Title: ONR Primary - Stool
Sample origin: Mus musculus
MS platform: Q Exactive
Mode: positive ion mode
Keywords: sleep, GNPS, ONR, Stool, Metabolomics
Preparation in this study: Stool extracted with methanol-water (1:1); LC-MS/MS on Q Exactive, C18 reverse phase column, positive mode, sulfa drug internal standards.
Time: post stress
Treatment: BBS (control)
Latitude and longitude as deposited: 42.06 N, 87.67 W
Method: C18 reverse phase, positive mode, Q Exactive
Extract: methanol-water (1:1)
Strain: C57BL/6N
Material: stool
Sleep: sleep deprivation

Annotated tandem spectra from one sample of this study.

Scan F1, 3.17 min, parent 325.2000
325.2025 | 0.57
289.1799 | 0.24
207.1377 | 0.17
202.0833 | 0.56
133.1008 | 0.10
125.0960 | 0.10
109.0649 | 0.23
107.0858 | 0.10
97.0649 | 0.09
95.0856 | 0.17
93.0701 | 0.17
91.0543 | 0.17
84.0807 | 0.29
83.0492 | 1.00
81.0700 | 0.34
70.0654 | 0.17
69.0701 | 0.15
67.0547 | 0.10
Precursor ion composition C18H29O5+; no structure assigned.
Annotated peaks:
  m/z 67.0547 C5H7+
  m/z 69.0701 C5H9+
  m/z 81.0700 C6H9+
  m/z 83.0492 C5H7O+
  m/z 91.0543 C7H7+
  m/z 93.0701 C7H9+
  m/z 95.0856 C7H11+
  m/z 97.0649 C6H9O+
  m/z 107.0858 C8H11+
  m/z 109.0649 C7H9O+
  m/z 125.0960 C8H13O+
  m/z 133.1008 C10H13+
  m/z 207.1377 C13H19O2+
  m/z 289.1799 C18H25O3+
  m/z 325.2025 C18H29O5+ (precursor)

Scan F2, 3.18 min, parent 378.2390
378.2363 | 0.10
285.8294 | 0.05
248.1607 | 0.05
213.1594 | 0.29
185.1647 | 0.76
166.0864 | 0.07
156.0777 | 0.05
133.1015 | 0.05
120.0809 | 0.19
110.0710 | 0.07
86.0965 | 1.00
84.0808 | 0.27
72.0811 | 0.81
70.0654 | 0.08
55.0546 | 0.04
Ion C20H32N3O4+, likely [M+H]+ of C20H31N3O4; structure open. Likely class: Polypeptides. (p = 0.98).
Annotated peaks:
  m/z 55.0546 C4H7+
  m/z 70.0654 C4H8N+
  m/z 72.0811 C4H10N+
  m/z 84.0808 C5H10N+
  m/z 86.0965 C5H12N+
  m/z 110.0710 C5H8N3+
  m/z 120.0809 C8H10N+
  m/z 133.1015 C10H13+
  m/z 166.0864 C9H12NO2+
  m/z 185.1647 C10H21N2O+
  m/z 213.1594 C11H21N2O2+
  m/z 248.1607 C10H22N3O4+
  m/z 378.2363 C20H32N3O4+ (precursor)
Ranked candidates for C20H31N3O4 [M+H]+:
  44% Ile-Val-Phe, CCC(C)C(N)C(=O)NC(C(=O)NC(Cc1ccccc1)C(=O)O)C(C)C
  4% Leu-Val-Phe, CC(C)CC(N)C(=O)NC(C(=O)NC(Cc1ccccc1)C(=O)O)C(C)C
  3% Val-Ile-Phe, CCC(C)C(NC(=O)C(N)C(C)C)C(=O)NC(Cc1ccccc1)C(=O)O
  49% something else

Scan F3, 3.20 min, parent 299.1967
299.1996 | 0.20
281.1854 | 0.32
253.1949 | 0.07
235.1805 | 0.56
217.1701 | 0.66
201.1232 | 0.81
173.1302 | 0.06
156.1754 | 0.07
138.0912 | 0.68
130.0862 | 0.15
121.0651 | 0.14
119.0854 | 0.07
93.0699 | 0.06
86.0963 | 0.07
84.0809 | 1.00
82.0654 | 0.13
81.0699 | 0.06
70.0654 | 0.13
Ion formula probably C15H27N2O4+. (p = 0.71).
Annotated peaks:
  m/z 70.0654 C4H8N+
  m/z 81.0699 C6H9+
  m/z 82.0654 C5H8N+
  m/z 84.0809 C5H10N+
  m/z 86.0963 C5H12N+
  m/z 93.0699 C7H9+
  m/z 119.0854 C9H11+
  m/z 121.0651 C8H9O+
  m/z 130.0862 C6H12NO2+
  m/z 138.0912 C8H12NO+
  m/z 156.1754 C10H22N+
  m/z 201.1232 C9H17N2O3+
  m/z 217.1701 C14H21N2+
  m/z 235.1805 C14H23N2O+
  m/z 281.1854 C15H25N2O3+
  m/z 299.1996 C15H27N2O4+ (precursor)

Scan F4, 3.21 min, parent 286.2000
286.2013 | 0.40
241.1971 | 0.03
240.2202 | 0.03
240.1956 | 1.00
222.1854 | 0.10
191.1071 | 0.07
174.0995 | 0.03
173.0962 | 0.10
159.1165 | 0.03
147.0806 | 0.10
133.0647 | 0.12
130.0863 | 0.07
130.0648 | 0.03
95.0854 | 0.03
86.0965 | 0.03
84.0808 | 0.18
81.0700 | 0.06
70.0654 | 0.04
Ion formula probably C15H28NO4+. (p = 0.77).
Annotated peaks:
  m/z 81.0700 C6H9+
  m/z 84.0808 C5H10N+
  m/z 130.0863 C6H12NO2+
  m/z 133.0647 C9H9O+
  m/z 147.0806 C10H11O+
  m/z 173.0962 C12H13O+
  m/z 191.1071 C12H15O2+
  m/z 222.1854 C14H24NO+
  m/z 240.1956 C14H26NO2+
  m/z 286.2013 C15H28NO4+ (precursor)

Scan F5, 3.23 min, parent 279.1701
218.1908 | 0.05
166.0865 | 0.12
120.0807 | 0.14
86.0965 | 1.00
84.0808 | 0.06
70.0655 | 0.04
[M+H]+ of C15H22N2O3. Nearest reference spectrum H-Leu-Phe-OH, CC(C)CC(N)C(=O)NC(Cc1ccccc1)C(=O)O; the fit is partial, so an isomer is as likely. Compound class: Organic acids and derivatives > Carboxylic acids and derivatives.
Annotated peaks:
  m/z 86.0965 C5H12N+
  m/z 120.0807 C8H10N+
  m/z 166.0865 C9H12NO2+

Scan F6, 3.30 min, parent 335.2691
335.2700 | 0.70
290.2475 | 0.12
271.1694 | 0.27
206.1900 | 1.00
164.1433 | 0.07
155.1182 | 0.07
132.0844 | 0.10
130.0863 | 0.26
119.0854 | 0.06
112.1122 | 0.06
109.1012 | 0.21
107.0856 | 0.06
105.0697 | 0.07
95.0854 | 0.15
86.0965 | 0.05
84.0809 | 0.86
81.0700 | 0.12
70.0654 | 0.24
Composition C20H35N2O2+; not identified further. (p = 0.92).
Annotated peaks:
  m/z 70.0654 C4H8N+
  m/z 81.0700 C6H9+
  m/z 84.0809 C5H10N+
  m/z 86.0965 C5H12N+
  m/z 95.0854 C7H11+
  m/z 105.0697 C8H9+
  m/z 107.0856 C8H11+
  m/z 109.1012 C8H13+
  m/z 112.1122 C7H14N+
  m/z 119.0854 C9H11+
  m/z 130.0863 C6H12NO2+
  m/z 155.1182 C8H15N2O+
  m/z 164.1433 C11H18N+
  m/z 206.1900 C14H24N+
  m/z 290.2475 C19H32NO+
  m/z 335.2700 C20H35N2O2+ (precursor)

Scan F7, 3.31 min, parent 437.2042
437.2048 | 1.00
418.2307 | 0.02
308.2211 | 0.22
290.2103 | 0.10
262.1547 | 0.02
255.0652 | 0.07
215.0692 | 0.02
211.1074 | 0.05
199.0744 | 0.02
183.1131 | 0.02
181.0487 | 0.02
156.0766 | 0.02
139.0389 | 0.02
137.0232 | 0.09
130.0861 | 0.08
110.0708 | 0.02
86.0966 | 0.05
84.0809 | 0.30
Ion C23H30N2NaO5+, likely [M+Na]+ of C23H30N2O5; structure open. Likely class: Phenols. Another ion of the same compound would help confirm this. (p = 0.93).
Annotated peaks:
  m/z 84.0809 C5H10N+
  m/z 86.0966 C5H12N+
  m/z 130.0861 C6H12NO2+
  m/z 137.0232 C7H5O3+
  m/z 139.0389 C7H7O3+
  m/z 181.0487 C9H9O4+
  m/z 183.1131 C9H15N2O2+
  m/z 199.0744 C13H11O2+
  m/z 211.1074 C10H15N2O3+
  m/z 215.0692 C13H11O3+
  m/z 255.0652 C15H11O4+
  m/z 290.2103 C18H28NO2+
  m/z 437.2048 C23H30N2NaO5+ (precursor)

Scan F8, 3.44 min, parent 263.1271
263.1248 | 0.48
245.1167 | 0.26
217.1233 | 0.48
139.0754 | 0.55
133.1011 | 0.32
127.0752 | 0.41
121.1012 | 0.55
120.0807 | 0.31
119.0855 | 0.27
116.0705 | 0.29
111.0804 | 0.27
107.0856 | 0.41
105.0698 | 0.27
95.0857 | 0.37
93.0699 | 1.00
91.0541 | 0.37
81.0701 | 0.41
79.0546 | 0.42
Level 4: C15H19O4+.
Annotated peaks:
  m/z 79.0546 C6H7+
  m/z 81.0701 C6H9+
  m/z 91.0541 C7H7+
  m/z 93.0699 C7H9+
  m/z 95.0857 C7H11+
  m/z 105.0698 C8H9+
  m/z 107.0856 C8H11+
  m/z 111.0804 C7H11O+
  m/z 119.0855 C9H11+
  m/z 121.1012 C9H13+
  m/z 127.0752 C7H11O2+
  m/z 133.1011 C10H13+
  m/z 139.0754 C8H11O2+
  m/z 245.1167 C15H17O3+
  m/z 263.1248 C15H19O4+ (precursor)

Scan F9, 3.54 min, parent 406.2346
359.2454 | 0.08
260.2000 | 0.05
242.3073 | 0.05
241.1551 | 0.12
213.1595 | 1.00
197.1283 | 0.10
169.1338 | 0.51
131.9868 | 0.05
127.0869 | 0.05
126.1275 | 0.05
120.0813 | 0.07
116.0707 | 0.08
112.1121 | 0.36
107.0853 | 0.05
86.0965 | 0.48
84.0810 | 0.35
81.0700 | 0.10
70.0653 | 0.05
Ion C21H32N3O5+, likely [M+H]+ of C21H31N3O5; structure open. (p = 0.92).
Annotated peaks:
  m/z 70.0653 C4H8N+
  m/z 81.0700 C6H9+
  m/z 84.0810 C5H10N+
  m/z 86.0965 C5H12N+
  m/z 107.0853 C8H11+
  m/z 112.1121 C7H14N+
  m/z 116.0707 C5H10NO2+
  m/z 120.0813 C8H10N+
  m/z 126.1275 C8H16N+
  m/z 127.0869 C6H11N2O+
  m/z 169.1338 C9H17N2O+
  m/z 197.1283 C10H17N2O2+
  m/z 213.1595 C11H21N2O2+
  m/z 241.1551 C12H21N2O3+
  m/z 260.2000 C17H26NO+

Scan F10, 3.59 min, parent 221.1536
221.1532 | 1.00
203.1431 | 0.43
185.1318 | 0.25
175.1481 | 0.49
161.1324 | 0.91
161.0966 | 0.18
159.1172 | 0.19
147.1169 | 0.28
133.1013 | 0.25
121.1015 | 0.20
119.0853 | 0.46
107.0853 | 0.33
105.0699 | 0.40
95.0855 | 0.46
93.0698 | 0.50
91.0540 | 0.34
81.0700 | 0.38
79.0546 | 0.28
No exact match. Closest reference: Walleminone, C=C1CC(O)C(O)C(C)C(=O)CC2C1CC2(C)C ([M+H-H2O]+ 235.1693), shifted by -14.0157 (-CH2). That gives C14H21O2+. The formula is firmer than the structure.
Annotated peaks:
  m/z 79.0546 C6H7+
  m/z 81.0700 C6H9+
  m/z 91.0540 C7H7+
  m/z 93.0698 C7H9+
  m/z 95.0855 C7H11+
  m/z 105.0699 C8H9+
  m/z 107.0853 C8H11+
  m/z 119.0853 C9H11+
  m/z 121.1015 C9H13+
  m/z 133.1013 C10H13+
  m/z 147.1169 C11H15+
  m/z 159.1172 C12H15+
  m/z 161.0966 C11H13O+
  m/z 161.1324 C12H17+
  m/z 175.1481 C13H19+
  m/z 185.1318 C14H17+
  m/z 203.1431 C14H19O+
  m/z 221.1532 C14H21O2+ (precursor)

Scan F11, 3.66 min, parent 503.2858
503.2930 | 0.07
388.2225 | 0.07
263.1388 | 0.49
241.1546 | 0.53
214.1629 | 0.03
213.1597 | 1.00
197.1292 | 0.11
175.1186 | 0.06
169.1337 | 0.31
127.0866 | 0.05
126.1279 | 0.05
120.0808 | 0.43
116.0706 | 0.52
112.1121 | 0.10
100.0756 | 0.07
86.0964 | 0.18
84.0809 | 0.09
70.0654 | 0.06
Composition C26H39N4O6+; not identified further. (p = 0.96).
Annotated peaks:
  m/z 70.0654 C4H8N+
  m/z 84.0809 C5H10N+
  m/z 86.0964 C5H12N+
  m/z 100.0756 C5H10NO+
  m/z 112.1121 C7H14N+
  m/z 116.0706 C5H10NO2+
  m/z 120.0808 C8H10N+
  m/z 126.1279 C8H16N+
  m/z 127.0866 C6H11N2O+
  m/z 169.1337 C9H17N2O+
  m/z 175.1186 C6H15N4O2+
  m/z 197.1292 C10H17N2O2+
  m/z 213.1597 C11H21N2O2+
  m/z 241.1546 C12H21N2O3+
  m/z 263.1388 C14H19N2O3+
  m/z 388.2225 C21H30N3O4+

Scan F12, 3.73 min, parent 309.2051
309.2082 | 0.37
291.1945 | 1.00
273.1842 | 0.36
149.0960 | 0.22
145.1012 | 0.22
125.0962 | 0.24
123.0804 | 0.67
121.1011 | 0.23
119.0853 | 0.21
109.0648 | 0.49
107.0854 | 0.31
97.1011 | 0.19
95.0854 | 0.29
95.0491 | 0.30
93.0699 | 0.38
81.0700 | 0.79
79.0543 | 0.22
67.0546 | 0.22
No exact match. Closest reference: FA 18:3;O2 ([M+H-H2O]+ 293.2111), shifted by +15.9949 (+O). That gives C18H29O4+. Probably an extra oxygen (hydroxylated or oxidized form); the site is not known. Treat the relationship as a lead only.
Annotated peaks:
  m/z 67.0546 C5H7+
  m/z 79.0543 C6H7+
  m/z 81.0700 C6H9+
  m/z 93.0699 C7H9+
  m/z 95.0491 C6H7O+
  m/z 95.0854 C7H11+
  m/z 97.1011 C7H13+
  m/z 107.0854 C8H11+
  m/z 109.0648 C7H9O+
  m/z 119.0853 C9H11+
  m/z 121.1011 C9H13+
  m/z 123.0804 C8H11O+
  m/z 125.0962 C8H13O+
  m/z 145.1012 C11H13+
  m/z 149.0960 C10H13O+
  m/z 291.1945 C18H27O3+
  m/z 309.2082 C18H29O4+ (precursor)

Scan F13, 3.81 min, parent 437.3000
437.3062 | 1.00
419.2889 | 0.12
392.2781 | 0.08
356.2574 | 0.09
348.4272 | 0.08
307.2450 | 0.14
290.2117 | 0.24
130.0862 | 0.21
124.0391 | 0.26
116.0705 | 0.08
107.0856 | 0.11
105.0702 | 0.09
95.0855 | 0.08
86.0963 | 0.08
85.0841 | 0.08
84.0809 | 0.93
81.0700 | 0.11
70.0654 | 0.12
No annotation.

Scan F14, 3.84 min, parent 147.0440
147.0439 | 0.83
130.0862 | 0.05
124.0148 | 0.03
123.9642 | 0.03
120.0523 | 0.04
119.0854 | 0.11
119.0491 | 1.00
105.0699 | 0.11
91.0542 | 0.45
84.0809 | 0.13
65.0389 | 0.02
C9H8O3, seen as [M+H-H2O]+. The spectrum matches p-coumaric acid, O=C(O)C=Cc1ccc(O)cc1 (MSI level 2). Compound class: Phenylpropanoids and polyketides > Cinnamic acids and derivatives.
Annotated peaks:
  m/z 65.0389 C5H5+
  m/z 91.0542 C7H7+ benzyl/tropylium
  m/z 119.0491 C8H7O+
  m/z 147.0439 C9H7O2+ (precursor)

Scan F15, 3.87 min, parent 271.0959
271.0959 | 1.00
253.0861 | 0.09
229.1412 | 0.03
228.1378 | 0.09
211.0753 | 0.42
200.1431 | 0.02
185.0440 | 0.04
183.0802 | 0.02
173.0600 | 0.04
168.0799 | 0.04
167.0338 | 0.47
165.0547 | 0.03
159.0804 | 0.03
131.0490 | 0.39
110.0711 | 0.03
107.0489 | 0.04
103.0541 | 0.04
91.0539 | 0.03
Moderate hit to 5-hydroxy-7-methoxy-2-phenyl-2,3-dihydrochromen-4-one, COc1cc(O)c2c(c1)OC(c1ccccc1)CC2=O; C16H14O4 as [M+H]+. The formula is firmer than the structure. Class: Phenylpropanoids and polyketides > Flavonoids.
Annotated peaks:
  m/z 91.0539 C7H7+
  m/z 103.0541 C8H7+
  m/z 107.0489 C7H7O+
  m/z 131.0490 C9H7O+
  m/z 165.0547 C9H9O3+
  m/z 167.0338 C8H7O4+
  m/z 173.0600 C11H9O2+
  m/z 253.0861 C16H13O3+
  m/z 271.0959 C16H15O4+ (precursor)

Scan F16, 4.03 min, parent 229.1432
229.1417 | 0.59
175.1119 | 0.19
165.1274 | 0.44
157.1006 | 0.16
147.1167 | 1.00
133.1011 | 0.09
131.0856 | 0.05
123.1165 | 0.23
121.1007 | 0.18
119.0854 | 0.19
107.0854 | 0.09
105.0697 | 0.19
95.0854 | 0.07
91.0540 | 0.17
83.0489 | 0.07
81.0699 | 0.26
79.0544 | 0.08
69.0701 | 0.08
No confident match or formula.

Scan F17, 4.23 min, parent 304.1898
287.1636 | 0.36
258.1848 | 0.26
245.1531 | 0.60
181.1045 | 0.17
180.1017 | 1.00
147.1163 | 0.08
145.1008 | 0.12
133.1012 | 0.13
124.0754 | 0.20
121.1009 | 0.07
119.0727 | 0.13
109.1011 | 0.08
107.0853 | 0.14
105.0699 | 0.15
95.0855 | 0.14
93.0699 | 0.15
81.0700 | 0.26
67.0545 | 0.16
Ion formula probably C18H26NO3+. May be an in-source fragment. (p = 0.86).
Annotated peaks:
  m/z 67.0545 C5H7+
  m/z 81.0700 C6H9+
  m/z 93.0699 C7H9+
  m/z 95.0855 C7H11+
  m/z 105.0699 C8H9+
  m/z 107.0853 C8H11+
  m/z 109.1011 C8H13+
  m/z 119.0727 C8H9N+•
  m/z 121.1009 C9H13+
  m/z 124.0754 C7H10NO+
  m/z 133.1012 C10H13+
  m/z 145.1008 C11H13+
  m/z 147.1163 C11H15+
  m/z 180.1017 C10H14NO2+
  m/z 245.1531 C16H21O2+
  m/z 258.1848 C17H24NO+
  m/z 287.1636 C18H23O3+

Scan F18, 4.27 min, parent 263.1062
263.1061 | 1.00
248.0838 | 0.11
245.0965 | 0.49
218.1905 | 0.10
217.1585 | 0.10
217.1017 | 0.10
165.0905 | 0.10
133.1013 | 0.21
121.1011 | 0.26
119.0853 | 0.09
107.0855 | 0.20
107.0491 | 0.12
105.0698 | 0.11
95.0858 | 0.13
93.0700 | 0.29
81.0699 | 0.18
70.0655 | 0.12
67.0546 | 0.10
Level 4: C18H15O2+.
Annotated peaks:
  m/z 67.0546 C5H7+
  m/z 81.0699 C6H9+
  m/z 93.0700 C7H9+
  m/z 105.0698 C8H9+
  m/z 107.0491 C7H7O+
  m/z 217.1017 C17H13+
  m/z 245.0965 C18H13O+
  m/z 248.0838 C17H12O2+•
  m/z 263.1061 C18H15O2+ (precursor)

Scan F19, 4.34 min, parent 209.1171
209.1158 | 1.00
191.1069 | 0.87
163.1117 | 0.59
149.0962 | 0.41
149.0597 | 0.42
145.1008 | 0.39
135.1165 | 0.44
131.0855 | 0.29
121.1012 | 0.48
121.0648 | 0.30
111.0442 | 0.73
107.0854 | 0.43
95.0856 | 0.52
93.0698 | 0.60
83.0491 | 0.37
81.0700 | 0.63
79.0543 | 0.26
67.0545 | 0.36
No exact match. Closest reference: 5-(6-Methyl-6-hydroxyheptyl)furan-2(5H)-one, CC(C)(O)CCCCCC1C=CC(=O)O1 ([M+H-H2O]+ 195.1380), shifted by +13.9793 (+O -H2). Ion formula C12H17O3+. Treat the relationship as a lead only.
Annotated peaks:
  m/z 67.0545 C5H7+
  m/z 79.0543 C6H7+
  m/z 81.0700 C6H9+
  m/z 83.0491 C5H7O+
  m/z 93.0698 C7H9+
  m/z 95.0856 C7H11+
  m/z 107.0854 C8H11+
  m/z 111.0442 C6H7O2+
  m/z 121.0648 C8H9O+
  m/z 121.1012 C9H13+
  m/z 131.0855 C10H11+
  m/z 135.1165 C10H15+
  m/z 149.0597 C9H9O2+
  m/z 149.0962 C10H13O+
  m/z 163.1117 C11H15O+
  m/z 191.1069 C12H15O2+
  m/z 209.1158 C12H17O3+ (precursor)

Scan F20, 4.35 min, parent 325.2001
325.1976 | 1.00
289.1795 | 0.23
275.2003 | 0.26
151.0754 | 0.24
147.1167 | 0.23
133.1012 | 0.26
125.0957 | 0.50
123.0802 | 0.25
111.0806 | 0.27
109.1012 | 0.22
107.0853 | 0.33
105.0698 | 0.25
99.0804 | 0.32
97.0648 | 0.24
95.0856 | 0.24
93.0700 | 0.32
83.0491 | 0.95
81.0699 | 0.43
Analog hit: FA 18:3;O2 | [M+H-H2O]+ | delta +31.9898 | +O2. Ion formula C18H29O5+. The formula is firmer than the structure.
Annotated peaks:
  m/z 81.0699 C6H9+
  m/z 83.0491 C5H7O+
  m/z 93.0700 C7H9+
  m/z 95.0856 C7H11+
  m/z 97.0648 C6H9O+
  m/z 105.0698 C8H9+
  m/z 107.0853 C8H11+
  m/z 109.1012 C8H13+
  m/z 111.0806 C7H11O+
  m/z 123.0802 C8H11O+
  m/z 125.0957 C8H13O+
  m/z 133.1012 C10H13+
  m/z 147.1167 C11H15+
  m/z 151.0754 C9H11O2+
  m/z 325.1976 C18H29O5+ (precursor)

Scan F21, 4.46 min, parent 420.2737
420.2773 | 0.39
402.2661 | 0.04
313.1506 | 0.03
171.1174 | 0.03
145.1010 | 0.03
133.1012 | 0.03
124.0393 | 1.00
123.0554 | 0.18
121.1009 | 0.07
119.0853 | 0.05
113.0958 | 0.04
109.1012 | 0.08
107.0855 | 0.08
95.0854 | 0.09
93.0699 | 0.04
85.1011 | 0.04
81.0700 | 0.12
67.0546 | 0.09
Formula only (level 4): C24H37NO5, [M+H]+.
Annotated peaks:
  m/z 67.0546 C5H7+
  m/z 81.0700 C6H9+
  m/z 95.0854 C7H11+
  m/z 107.0855 C8H11+
  m/z 109.1012 C8H13+
  m/z 113.0958 C7H13O+
  m/z 119.0853 C9H11+
  m/z 121.1009 C9H13+
  m/z 124.0393 C6H6NO2+
  m/z 420.2773 C24H38NO5+ (precursor)

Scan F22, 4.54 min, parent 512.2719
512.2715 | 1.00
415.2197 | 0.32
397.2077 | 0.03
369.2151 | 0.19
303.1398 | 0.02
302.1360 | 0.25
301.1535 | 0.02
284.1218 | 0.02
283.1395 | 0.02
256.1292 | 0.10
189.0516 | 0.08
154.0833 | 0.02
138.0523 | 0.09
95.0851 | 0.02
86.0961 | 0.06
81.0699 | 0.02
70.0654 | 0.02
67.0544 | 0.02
Ion C26H39N3NaO6+, likely [M+Na]+ of C26H39N3O6; structure open. Likely class: Carboxylic acids and derivatives. (p = 0.96).
Annotated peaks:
  m/z 67.0544 C5H7+
  m/z 70.0654 C4H8N+
  m/z 81.0699 C6H9+
  m/z 86.0961 C5H12N+
  m/z 95.0851 C7H11+
  m/z 138.0523 C5H9NNaO2+
  m/z 154.0833 C6H13NNaO2+
  m/z 189.0516 C9H10NaO3+
  m/z 256.1292 C11H18N3O4+
  m/z 284.1218 C10H19N3NaO5+
  m/z 301.1535 C17H21N2O3+
  m/z 302.1360 C15H21NNaO4+
  m/z 369.2151 C20H30N2NaO3+
  m/z 415.2197 C21H32N2NaO5+
  m/z 512.2715 C26H39N3NaO6+ (precursor)

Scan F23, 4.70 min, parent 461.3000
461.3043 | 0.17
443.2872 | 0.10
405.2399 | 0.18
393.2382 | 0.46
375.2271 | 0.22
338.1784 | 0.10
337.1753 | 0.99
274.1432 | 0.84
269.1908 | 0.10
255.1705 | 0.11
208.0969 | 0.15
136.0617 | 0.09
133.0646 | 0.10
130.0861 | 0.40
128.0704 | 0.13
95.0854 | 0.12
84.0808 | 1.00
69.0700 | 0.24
Ion C26H41N2O5+, likely [M+H]+ of C26H40N2O5; structure open. (p = 0.88).
Annotated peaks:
  m/z 69.0700 C5H9+
  m/z 84.0808 C5H10N+
  m/z 95.0854 C7H11+
  m/z 128.0704 C6H10NO2+
  m/z 130.0861 C6H12NO2+
  m/z 133.0646 C9H9O+
  m/z 208.0969 C11H14NO3+
  m/z 255.1705 C13H23N2O3+
  m/z 269.1908 C19H25O+
  m/z 274.1432 C16H20NO3+
  m/z 337.1753 C17H25N2O5+
  m/z 375.2271 C21H31N2O4+
  m/z 393.2382 C21H33N2O5+
  m/z 405.2399 C22H33N2O5+
  m/z 461.3043 C26H41N2O5+ (precursor)

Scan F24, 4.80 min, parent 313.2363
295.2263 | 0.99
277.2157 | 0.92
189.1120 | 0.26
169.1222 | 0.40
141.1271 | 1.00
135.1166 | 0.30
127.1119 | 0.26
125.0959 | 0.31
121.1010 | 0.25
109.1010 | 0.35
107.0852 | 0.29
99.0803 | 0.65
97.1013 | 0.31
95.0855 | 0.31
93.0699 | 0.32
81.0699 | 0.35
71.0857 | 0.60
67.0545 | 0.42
Level 3: related to FA 18:2;O, with +O (+15.9949 Da). Formula C18H32O4, [M+H]+. The link is tentative.
Annotated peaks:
  m/z 67.0545 C5H7+
  m/z 71.0857 C5H11+
  m/z 81.0699 C6H9+
  m/z 93.0699 C7H9+
  m/z 95.0855 C7H11+
  m/z 97.1013 C7H13+
  m/z 99.0803 C6H11O+
  m/z 107.0852 C8H11+
  m/z 109.1010 C8H13+
  m/z 121.1010 C9H13+
  m/z 125.0959 C8H13O+
  m/z 127.1119 C8H15O+
  m/z 135.1166 C10H15+
  m/z 169.1222 C10H17O2+
  m/z 277.2157 C18H29O2+
  m/z 295.2263 C18H31O3+

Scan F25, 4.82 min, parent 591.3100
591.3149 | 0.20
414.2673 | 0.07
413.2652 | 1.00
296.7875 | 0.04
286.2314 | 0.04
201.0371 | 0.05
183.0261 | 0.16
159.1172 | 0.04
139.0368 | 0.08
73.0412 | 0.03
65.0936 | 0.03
Ion C30H48NaO10+, likely [M+Na]+ of C30H48O10; structure open. Likely class: Steroids and steroid derivatives. (p = 0.96).
Annotated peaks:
  m/z 139.0368 C5H8NaO3+
  m/z 159.1172 C12H15+
  m/z 183.0261 C6H8NaO5+
  m/z 201.0371 C6H10NaO6+
  m/z 413.2652 C24H38NaO4+
  m/z 591.3149 C30H48NaO10+ (precursor)

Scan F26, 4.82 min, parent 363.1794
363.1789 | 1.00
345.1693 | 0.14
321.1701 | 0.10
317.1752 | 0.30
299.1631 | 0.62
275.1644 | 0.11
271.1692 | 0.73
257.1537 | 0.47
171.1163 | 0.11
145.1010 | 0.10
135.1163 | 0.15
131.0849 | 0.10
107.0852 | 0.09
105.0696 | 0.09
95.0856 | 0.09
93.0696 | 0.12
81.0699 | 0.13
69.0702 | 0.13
Ion C20H27O6+, likely [M+H]+ of C20H26O6; structure open. (p = 0.86).
Annotated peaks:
  m/z 69.0702 C5H9+
  m/z 81.0699 C6H9+
  m/z 93.0696 C7H9+
  m/z 95.0856 C7H11+
  m/z 105.0696 C8H9+
  m/z 107.0852 C8H11+
  m/z 131.0849 C10H11+
  m/z 135.1163 C10H15+
  m/z 145.1010 C11H13+
  m/z 171.1163 C13H15+
  m/z 257.1537 C17H21O2+
  m/z 271.1692 C18H23O2+
  m/z 275.1644 C17H23O3+
  m/z 299.1631 C19H23O3+
  m/z 317.1752 C19H25O4+
  m/z 321.1701 C18H25O5+
  m/z 345.1693 C20H25O5+
  m/z 363.1789 C20H27O6+ (precursor)
Ranked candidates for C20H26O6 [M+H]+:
  7% CC12CCCC3(C)C1C(CC1(CO1)C31CCC3(CCOC3=O)O1)OC2=O
  6% CC1COC2CC34C5CC(C(C)(C)C)C36CC(=O)OC6OC4(C(=O)O5)C12
  87% something else

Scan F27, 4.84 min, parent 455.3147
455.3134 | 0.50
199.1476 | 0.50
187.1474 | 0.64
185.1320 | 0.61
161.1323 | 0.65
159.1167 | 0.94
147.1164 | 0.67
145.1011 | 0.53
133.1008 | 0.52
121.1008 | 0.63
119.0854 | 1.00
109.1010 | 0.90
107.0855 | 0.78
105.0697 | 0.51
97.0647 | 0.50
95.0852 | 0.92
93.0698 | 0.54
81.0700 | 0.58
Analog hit: enoxolone | CC1(C(=O)O)CCC2(C)CCC3(C)C(=CC(=O)C4C5(C)CCC(O)C(C)(C)C5CCC43C)C2C1 | [M+H-H2O]+ | delta +1.9793 | +O -CH2. That gives C29H43O4+. The link is tentative.
Annotated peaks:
  m/z 81.0700 C6H9+
  m/z 93.0698 C7H9+
  m/z 95.0852 C7H11+
  m/z 97.0647 C6H9O+
  m/z 105.0697 C8H9+
  m/z 107.0855 C8H11+
  m/z 109.1010 C8H13+
  m/z 119.0854 C9H11+
  m/z 121.1008 C9H13+
  m/z 133.1008 C10H13+
  m/z 145.1011 C11H13+
  m/z 147.1164 C11H15+
  m/z 159.1167 C12H15+
  m/z 161.1323 C12H17+
  m/z 185.1320 C14H17+
  m/z 187.1474 C14H19+
  m/z 199.1476 C15H19+
  m/z 455.3134 C29H43O4+ (precursor)

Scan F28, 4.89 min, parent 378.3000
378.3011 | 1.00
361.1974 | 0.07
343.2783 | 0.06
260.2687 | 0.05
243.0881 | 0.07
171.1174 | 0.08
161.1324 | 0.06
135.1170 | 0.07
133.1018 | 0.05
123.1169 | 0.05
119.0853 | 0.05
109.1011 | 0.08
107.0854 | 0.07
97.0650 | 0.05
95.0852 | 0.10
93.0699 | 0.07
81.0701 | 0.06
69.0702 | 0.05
Composition C23H40NO3+; not identified further. (p = 0.99).
Annotated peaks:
  m/z 69.0702 C5H9+
  m/z 81.0701 C6H9+
  m/z 93.0699 C7H9+
  m/z 95.0852 C7H11+
  m/z 97.0650 C6H9O+
  m/z 107.0854 C8H11+
  m/z 109.1011 C8H13+
  m/z 119.0853 C9H11+
  m/z 123.1169 C9H15+
  m/z 133.1018 C10H13+
  m/z 135.1170 C10H15+
  m/z 161.1324 C12H17+
  m/z 171.1174 C13H15+
  m/z 378.3011 C23H40NO3+ (precursor)

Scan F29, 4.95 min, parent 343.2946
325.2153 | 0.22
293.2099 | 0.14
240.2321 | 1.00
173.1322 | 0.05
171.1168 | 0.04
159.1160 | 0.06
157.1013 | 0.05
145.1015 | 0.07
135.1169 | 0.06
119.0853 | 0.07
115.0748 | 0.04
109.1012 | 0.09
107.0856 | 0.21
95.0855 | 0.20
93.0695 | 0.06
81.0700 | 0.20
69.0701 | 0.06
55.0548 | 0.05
Composition C19H39N2O3+; not identified further. (p = 1.00).
Annotated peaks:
  m/z 55.0548 C4H7+
  m/z 69.0701 C5H9+
  m/z 81.0700 C6H9+
  m/z 93.0695 C7H9+
  m/z 95.0855 C7H11+
  m/z 107.0856 C8H11+
  m/z 109.1012 C8H13+
  m/z 115.0748 C6H11O2+
  m/z 119.0853 C9H11+
  m/z 135.1169 C10H15+
  m/z 145.1015 C11H13+
  m/z 157.1013 C12H13+
  m/z 159.1160 C12H15+
  m/z 171.1168 C13H15+
  m/z 173.1322 C13H17+
  m/z 240.2321 C15H30NO+
